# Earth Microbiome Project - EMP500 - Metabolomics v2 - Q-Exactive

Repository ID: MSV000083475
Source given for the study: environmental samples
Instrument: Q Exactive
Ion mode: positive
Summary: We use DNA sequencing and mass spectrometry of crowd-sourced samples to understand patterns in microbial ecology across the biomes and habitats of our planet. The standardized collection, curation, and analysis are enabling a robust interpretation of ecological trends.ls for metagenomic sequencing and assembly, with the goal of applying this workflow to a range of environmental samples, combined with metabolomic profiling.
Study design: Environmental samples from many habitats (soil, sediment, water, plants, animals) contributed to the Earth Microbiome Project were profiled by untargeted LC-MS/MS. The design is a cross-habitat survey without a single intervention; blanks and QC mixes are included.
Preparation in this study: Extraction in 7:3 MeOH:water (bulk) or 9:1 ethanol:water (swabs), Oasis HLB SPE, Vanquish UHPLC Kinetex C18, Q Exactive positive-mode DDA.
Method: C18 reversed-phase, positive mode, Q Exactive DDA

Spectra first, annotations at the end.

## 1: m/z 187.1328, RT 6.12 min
59.0497 4 C3H7O+
67.0546 66 C5H7+
81.0701 9 C6H9+
83.0857 9 C6H11+
95.0856 9 C7H11+ (loss of C3H8O3)
109.1012 100 C8H13+ (loss of C2H6O3)
119.0855 7 C9H11+ (loss of CH8O3)
155.1068 6 C9H15O2+ (loss of CH4O)
173.1173 18 C9H17O3+ (loss of CH2)
## 2: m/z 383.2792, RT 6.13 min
55.0547 32 C4H7+
57.0340 26 C3H5O+
57.0703 14 C4H9+
67.0546 23 C5H7+
69.0702 100 C5H9+
79.0545 12 C6H7+
81.0701 31 C6H9+
83.0857 48 C6H11+
93.0699 20 C7H9+
95.0856 37 C7H11+
97.1012 30 C7H13+
99.0804 12 C6H11O+
107.0856 22 C8H11+
109.1012 19 C8H13+
119.0855 13 C9H11+
121.1012 19
125.0961 36 C8H13O+
133.1012 17
135.1166 12
139.1117 17 C9H15O+
147.1171 13 C11H15+
161.1325 24 C12H17+
189.1123 16 C9H17O4+
203.1276 24 C10H19O4+
231.2103 11 C17H27+
249.2215 17 C17H29O+
277.2162 72 C18H29O2+
383.2794 30 C22H39O5+ precursor
## 3: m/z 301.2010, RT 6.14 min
57.0340 19 C3H5O+
67.0546 59 C5H7+
69.0702 16 C5H9+
75.0443 7
79.0544 20 C6H7+
81.0701 96 C6H9+
83.0857 15 C6H11+
85.0649 11 C5H9O+
91.0544 12 C7H7+
93.0699 62 C7H9+
95.0855 35 C7H11+
97.0649 18 C6H9O+
99.0805 8 C6H11O+
103.0389 11
105.0698 8 C8H9+
107.0855 32 C8H11+
111.0806 15 C7H11O+
117.0698 18 C9H9+
119.0854 8
121.1013 27
131.0855 17 C10H11+
133.1011 22
135.1167 35
149.1325 100 C11H17+
159.1169 66 C12H15+
177.1275 48
195.1380 56 C12H19O2+
255.2105 12
## 4: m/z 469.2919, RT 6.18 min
57.0340 5 C3H5O+
57.0703 5 C4H9+
69.0701 6 C5H9+
83.0856 8 C6H11+
95.0855 4 C7H11+
97.1010 7 C7H13+
98.9842 49 H4O4P+
155.0104 100 C3H8O5P+
173.0209 15 C3H10O6P+
229.0471 14 C6H14O7P+
314.2775 4
## 5: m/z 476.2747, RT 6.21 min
57.0704 5 C4H9+
120.9662 17
145.9975 5 C2H6NNaO3P+
176.9921 5 C3H7NaO5P+
195.0028 12 C3H9NaO6P+
313.2738 39 C19H37O3+
353.2670 5 C19H38NaO4+
415.2223 25 C19H37NaO6P+ (loss of C2H7NO)
433.2327 100 C19H39NaO7P+ (loss of C2H5N)
476.2747 18 C21H44NNaO7P+ precursor
## 6: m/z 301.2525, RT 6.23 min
67.0546 8 C5H7+
81.0700 22 C6H9+
93.0699 16 C7H9+
95.0856 27 C7H11+
105.0700 12 C8H9+
107.0856 19 C8H11+
109.1011 21 C8H13+
119.0855 16 C9H11+
121.1012 20
123.1168 9 C9H15+
133.1011 20
135.1168 35
145.1013 14 C11H13+
147.1168 26 C11H15+
149.1326 18 C11H17+
159.1168 23 C12H15+
161.1327 25 C12H17+
163.1480 11 C12H19+
173.1324 25 C13H17+
175.1481 21 C13H19+
187.1483 21 C14H19+
189.1638 48 C14H21+
191.1428 9 C13H19O+
201.1639 16 C15H21+
213.1646 8 C16H21+ (loss of C5H12O)
227.1793 17 C17H23+ (loss of C4H10O)
283.2420 100 C21H31+ (loss of H2O)
301.2527 97 C21H33O+ precursor
## 7: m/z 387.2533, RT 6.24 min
81.0700 7 C6H9+
93.0701 5 C7H9+
95.0856 11 C7H11+
107.0856 7 C8H11+
109.1011 6 C8H13+
119.0855 5 C9H11+
123.1172 5 C9H15+
133.1017 4
147.1171 5 C11H15+
149.0966 10 C10H13O+
165.0911 100 C10H13O2+
175.1118 5 C12H15O+
177.0911 8 C11H13O2+
189.0913 9 C12H13O2+
191.1070 6 C12H15O2+
199.1115 6 C14H15O+
201.1277 5 C14H17O+
203.1066 44 C13H15O2+
205.1223 33 C13H17O2+
213.1271 4 C15H17O+
217.1231 12 C14H17O2+
231.1381 8 C15H19O2+
359.2204 5
369.2432 5 C24H33O3+ (loss of H2O)
387.2531 18 C24H35O4+ precursor
## 8: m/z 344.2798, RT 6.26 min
55.0547 12 C4H7+
67.0546 17 C5H7+
71.0858 31 C5H11+
79.0543 8 C6H7+
81.0700 11 C6H9+
83.0857 19 C6H11+
93.0700 10 C7H9+
97.1013 60 C7H13+
99.0805 31 C6H11O+
107.0856 29 C8H11+
109.1012 8 C8H13+
121.1010 6
125.0961 88 C8H13O+
135.0804 22 C9H11O+
135.1165 6
151.1118 12 C10H15O+
153.0907 19 C9H13O2+
157.1218 8 C9H17O2+
161.1327 8 C12H17+
163.1119 8 C11H15O+
171.1017 5 C9H15O3+
203.1278 100 C10H19O4+
241.1948 8 C18H25+
259.2054 8 C18H27O+ (loss of CH11NO3)
277.2163 49 C18H29O2+ (loss of CH9NO2)
284.2954 11
291.2309 11
309.2419 17 C19H33O3+ (loss of H2O + NH3)
## 9: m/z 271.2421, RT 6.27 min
69.0702 7 C5H9+
81.0701 8 C6H9+
83.0857 4 C6H11+
93.0698 4 C7H9+
95.0855 15 C7H11+
105.0698 6 C8H9+
107.0855 9 C8H11+
109.1013 13 C8H13+
119.0856 11 C9H11+
121.1014 11
123.1168 9 C9H15+
131.0857 3 C10H11+
133.1010 8
135.1168 10
145.1012 7 C11H13+
147.1167 15 C11H15+
149.1325 9 C11H17+
159.1166 11 C12H15+
161.1324 15 C12H17+
163.1482 9 C12H19+
173.1328 9 C13H17+ (loss of C7H14)
175.1483 13 C13H19+ (loss of C7H12)
187.1484 8 C14H19+ (loss of C6H12)
189.1635 6 C14H21+ (loss of C6H10)
201.1638 14 C15H21+ (loss of C5H10)
215.1797 19 C16H23+ (loss of C4H8)
229.1953 5 C17H25+ (loss of C3H6)
271.2420 100 C20H31+ precursor
## 10: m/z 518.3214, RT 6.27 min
86.0965 17 C5H12N+
104.1070 100 C5H14NO+
146.9817 15 C2H5NaO4P+
313.2735 10 C19H37O3+
459.2479 34 C21H41NaO7P+ (loss of C3H9N)
518.3194 7 C24H50NNaO7P+ precursor
## 11: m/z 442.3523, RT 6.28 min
60.0812 15 C3H10N+
85.0285 100 C4H5O2+
95.0856 4 C7H11+
109.1012 4 C8H13+
115.0866 5
144.1017 6 C7H14NO2+
145.0495 6 C6H9O4+
442.3529 53 C25H48NO5+ precursor
## 12: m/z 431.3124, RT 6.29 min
57.0704 5 C4H9+
60.0449 9 C2H6NO+
95.0854 5 C7H11+
97.1010 4 C7H13+
106.0498 39 C3H8NO3+
116.0342 15 C4H6NO3+
135.1167 4
145.0607 100 C5H9N2O3+
163.0716 8 C5H11N2O4+
187.0708 4 C7H11N2O4+
255.2116 6 C19H27+
273.2218 8 C19H29O+
280.2635 16 C18H34NO+
298.2738 15 C18H36NO2+
326.2689 16 C19H36NO3+
395.2913 11 C22H39N2O4+ (loss of 2 H2O)
413.3011 20 C22H41N2O5+ (loss of H2O)
431.3161 4 C22H43N2O6+ precursor
## 13: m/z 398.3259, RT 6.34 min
60.0812 12 C3H10N+
85.0285 100 C4H5O2+
398.3271 42 C23H44NO4+ precursor
## 14: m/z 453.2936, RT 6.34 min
64.0936 1
67.0544 1 C5H7+
81.0699 2 C6H9+
95.0854 2 C7H11+
109.1012 1 C8H13+
110.0213 3 C3H5NNaO2+
121.1005 1
128.0319 17 C3H7NNaO3+
227.0627 1
263.0290 1
348.2522 2
366.2615 16 C19H37NNaO4+ (loss of C3H5NO2)
435.2813 7
453.2932 100 C22H42N2NaO6+ precursor
## 15: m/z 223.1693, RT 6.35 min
67.0546 29 C5H7+
79.0544 8 C6H7+
81.0700 93 C6H9+
93.0699 11 C7H9+
95.0492 5
95.0855 100 C7H11+
107.0856 15 C8H11+
109.1012 33 C8H13+
121.1012 15
123.1169 5 C9H15+
131.0856 7
145.1012 9 C11H13+ (loss of C3H10O2)
149.0963 7 C10H13O+ (loss of C4H10O)
163.1481 9 C12H19+ (loss of C2H4O2)
187.1480 13 C14H19+ (loss of 2 H2O)
205.1586 6 C14H21O+ (loss of H2O)
223.1690 16 C14H23O2+ precursor
## 16: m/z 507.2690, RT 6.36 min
57.0704 14 C4H9+
71.0859 11 C5H11+
81.0701 5 C6H9+
83.0856 6 C6H11+
85.1012 9 C6H13+
95.0856 6 C7H11+
109.1012 6 C8H13+
115.0363 4 C3H8NaO3+
176.9924 55 C3H7NaO5P+
195.0029 100 C3H9NaO6P+
195.0994 6 C9H16NaO3+
269.0405 6 C6H15NaO8P+
313.2737 63 C19H37O3+
335.2206 6
415.2223 19 C19H37NaO6P+ (loss of C3H8O3)
489.2576 6 C22H43NaO8P+ (loss of H2O)
507.2675 60 C22H45NaO9P+ precursor
## 17: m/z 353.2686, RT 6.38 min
55.0548 15 C4H7+
57.0340 33 C3H5O+
57.0704 84 C4H9+
67.0546 72 C5H7+
69.0702 27 C5H9+
71.0858 36 C5H11+
79.0544 14 C6H7+
81.0701 97 C6H9+
83.0857 22 C6H11+
93.0700 27 C7H9+
95.0856 100 C7H11+
97.1013 16 C7H13+
99.0804 13 C6H11O+
107.0856 24 C8H11+
109.1012 63 C8H13+
121.1012 27
123.1166 23 C9H15+
127.1117 22 C8H15O+
135.1167 32
141.1275 16 C9H17O+
149.1326 12 C11H17+
153.1270 14 C10H17O+
169.1224 75 C10H17O2+
169.1588 43 C11H21O+
183.1379 83 C11H19O2+
251.2370 41 C17H31O+
279.2319 32 C18H31O2+ (loss of C3H6O2)
353.2689 47 C21H37O4+ precursor
## 18: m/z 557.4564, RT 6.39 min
55.0548 14 C4H7+
67.0545 26 C5H7+
69.0703 23 C5H9+
79.0544 8 C6H7+
81.0701 43 C6H9+
83.0858 15 C6H11+
93.0700 18 C7H9+
95.0856 33 C7H11+
97.1011 9 C7H13+
105.0701 24 C8H9+
107.0854 12 C8H11+
109.1011 17 C8H13+
119.0856 27 C9H11+
121.1013 9
123.1172 13 C9H15+
131.0856 17 C10H11+
133.1013 13
135.1170 11
145.1012 15 C11H13+
147.1170 8 C11H15+
149.1328 8 C11H17+
159.1169 10 C12H15+
161.1324 18 C12H17+
173.1318 11 C13H17+
175.1482 21 C13H19+
187.1483 13 C14H19+
521.4358 10 C36H57O2+ (loss of 2 H2O)
557.4564 100 C36H61O4+ precursor
## 19: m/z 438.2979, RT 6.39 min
84.0809 11 C5H10N+
155.0103 5 C3H8O5P+
266.2843 100 C18H36N+
284.2950 43 C18H38NO+
364.2605 5 C18H39NO4P+ (loss of C3H6O2)
420.2872 15 C21H43NO5P+ (loss of H2O)
438.2979 16 C21H45NO6P+ precursor
## 20: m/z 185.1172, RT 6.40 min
55.0183 8 C3H3O+
55.0548 73 C4H7+
67.0546 18 C5H7+
69.0338 8 C4H5O+
69.0702 17 C5H9+
71.0495 32 C4H7O+
79.0544 32 C6H7+
81.0701 27 C6H9+
83.0494 8 C5H7O+
83.0857 46 C6H11+
85.0285 6 C4H5O2+
91.0542 5 C7H7+ (loss of C3H10O3)
93.0700 32 C7H9+ (loss of C3H8O3)
95.0855 9 C7H11+ (loss of C3H6O3)
97.1012 100 C7H13+ (loss of C3H4O3)
105.0700 4 C8H9+ (loss of C2H8O3)
107.0855 42 C8H11+ (loss of C2H6O3)
121.1012 24
125.0961 57 C8H13O+ (loss of C2H4O2)
131.0855 6 C10H11+ (loss of 3 H2O)
135.0806 7 C9H11O+ (loss of CH6O2)
139.1118 39 C9H15O+ (loss of CH2O2)
143.0857 6
149.0962 14 C10H13O+ (loss of 2 H2O)
185.1170 14 C10H17O3+ precursor
## 21: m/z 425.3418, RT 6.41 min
55.0547 4 C4H7+
69.0702 20 C5H9+
81.0700 15 C6H9+
83.0858 8 C6H11+
95.0856 17 C7H11+
97.1011 4 C7H13+
107.0856 4 C8H11+
109.1013 12 C8H13+
123.1169 6 C9H15+
137.1323 6 C10H17+
149.0961 6 C10H13O+
165.0911 100 C10H13O2+
177.0906 6 C11H13O2+
191.1069 9 C12H15O2+
203.1065 6 C13H15O2+
205.1222 10 C13H17O2+
217.1226 6 C14H17O2+
231.1381 5 C15H19O2+
425.3400 15 C29H45O2+ precursor
## 22: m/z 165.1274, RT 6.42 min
55.0546 3 C4H7+
57.0339 4 C3H5O+
67.0546 17 C5H7+ (loss of C6H10O)
69.0337 4 C4H5O+ (loss of C7H12)
69.0701 5 C5H9+ (loss of C6H8O)
79.0544 9 C6H7+ (loss of C5H10O)
81.0700 34 C6H9+ (loss of C5H8O)
83.0492 6 C5H7O+ (loss of C6H10)
91.0543 12 C7H7+ (loss of C4H10O)
93.0699 14 C7H9+ (loss of C4H8O)
95.0492 7 C6H7O+ (loss of C5H10)
95.0856 15 C7H11+ (loss of C4H6O)
97.0649 6 C6H9O+ (loss of C5H8)
105.0699 24 C8H9+ (loss of C3H8O)
107.0855 14 C8H11+ (loss of C3H6O)
109.0648 10 C7H9O+ (loss of C4H8)
109.1012 10 C8H13+ (loss of C3H4O)
119.0856 27 C9H11+ (loss of C2H6O)
121.1012 22
123.0439 2
123.0805 7 C8H11O+ (loss of C3H6)
123.1168 6 C9H15+ (loss of C2H2O)
137.0961 21 C9H13O+ (loss of C2H4)
147.0804 2
147.1168 56 C11H15+ (loss of H2O)
165.1274 100 C11H17O+ precursor

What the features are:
1 (187.1328): C10H19O3+; most likely C10H18O3 as [M+H]+. No structure assigned.
Structure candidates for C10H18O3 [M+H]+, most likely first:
  0.22 Methyl 9-oxononanoate, COC(=O)CCCCCCCC=O
  0.78 not listed
2 (383.2792): The ion is C22H39O5+.
3 (301.2010): Level 3: related to the [M+H-H2O]+ ion of Dodecanedioic acid, O=C(O)CCCCCCCCCCC(=O)O, with +C4H8O2 (+88.0524 Da). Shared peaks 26, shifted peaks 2. That gives C16H29O5+. The link is tentative.
4 (469.2919): Lipid LPG O-16:1 (C22H45O8P, [M+H]+); chains and positions are not fixed.
5 (476.2747): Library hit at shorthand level: LPE 16:0 | C21H44NO7P | [M+Na]+. The spectrum gives chain length, not branching or attachment site.
6 (301.2525): The ion is C21H33O+.
7 (387.2533): The ion is C24H35O4+.
8 (344.2798): The ion is C19H38NO4+.
9 (271.2421): The ion is C20H31+.
10 (518.3214): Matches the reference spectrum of LPC 16:0: C24H50NO7P, ion [M+Na]+. The spectrum gives chain length, not branching or attachment site.
11 (442.3523): Level 3: CAR 18:1;O | C25H47NO5 | [M+H]+. Only the carbons, unsaturation and extra oxygens of the chain are known.
12 (431.3124): C22H43N2O6+; most likely C22H42N2O6 as [M+H]+. No structure assigned.
Structure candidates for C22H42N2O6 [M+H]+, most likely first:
  0.30 N-3-hydroxy-13-methyl-hexadecanoyl glycyl-serine, CC(C)CCCCCCCCCCCC(O)CC(=O)NCC(=O)NC(CO)C(=O)O
  0.03 CCCCCCCCCCCCCCC(O)CC(=O)NCC(=O)NC(CO)C(=O)O (in silico)
  0.03 CCCC(C)CCCCCCCCCC(O)CC(=O)NCC(=O)NC(CO)C(=O)O
  0.64 not listed
13 (398.3259): The ion is C23H44NO4+.
14 (453.2936): C22H42N2NaO6+; most likely C22H42N2O6 as [M+Na]+. No structure assigned.
Structure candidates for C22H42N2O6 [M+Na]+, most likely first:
  0.44 N-3-hydroxy-13-methyl-hexadecanoyl glycyl-serine, CC(C)CCCCCCCCCCCC(O)CC(=O)NCC(=O)NC(CO)C(=O)O
  0.05 CCCCCCCCCCCCCCC(O)CC(=O)NCC(=O)NC(CO)C(=O)O (in silico)
  0.51 not listed
15 (223.1693): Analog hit: FA 18:3 | [M+H]+ | delta -56.0626 | -C4H8. 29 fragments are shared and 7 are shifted. So [M+H]+ of C14H22O2. Likely change: C4H8 fewer (shorter chain). The scaffold is a hypothesis.
16 (507.2690): Lipid LPG 16:0 (C22H45O9P, [M+Na]+); chains and positions are not fixed.
17 (353.2686): The ion is C21H37O4+.
18 (557.4564): The ion is C36H61O4+.
19 (438.2979): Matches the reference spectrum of LPE O-16:1: C21H44NO6P, ion [M+H]+.
20 (185.1172): The ion is C10H17O3+.
Structure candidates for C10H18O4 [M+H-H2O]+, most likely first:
  0.21 COC(=O)CCCCCCCC(=O)O
  0.04 Sebacic acid, O=C(O)CCCCCCCCC(=O)O
  0.75 not listed
21 (425.3418): C29H45O2+; most likely C29H44O2 as [M+H]+. No structure assigned.
Structure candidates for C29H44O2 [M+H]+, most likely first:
  0.51 alpha-Tocotrienol, CC(C)=CCCC(C)=CCCC(C)=CCCC1(C)CCc2c(C)c(O)c(C)c(C)c2O1
  0.03 C=CC(=C(C)CCC=C(C)CCCC(C)C)C1(C)CCc2c(C)c(O)c(C)c(C)c2O1
  0.46 not listed
22 (165.1274): C11H17O+; most likely C11H16O as [M+H]+. No structure assigned.
Structure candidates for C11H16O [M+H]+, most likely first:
  0.10 bicyclo[5.3.1]undec-7-en-2-one, O=C1CCCCC2=CCCC1C2
  0.90 not listed
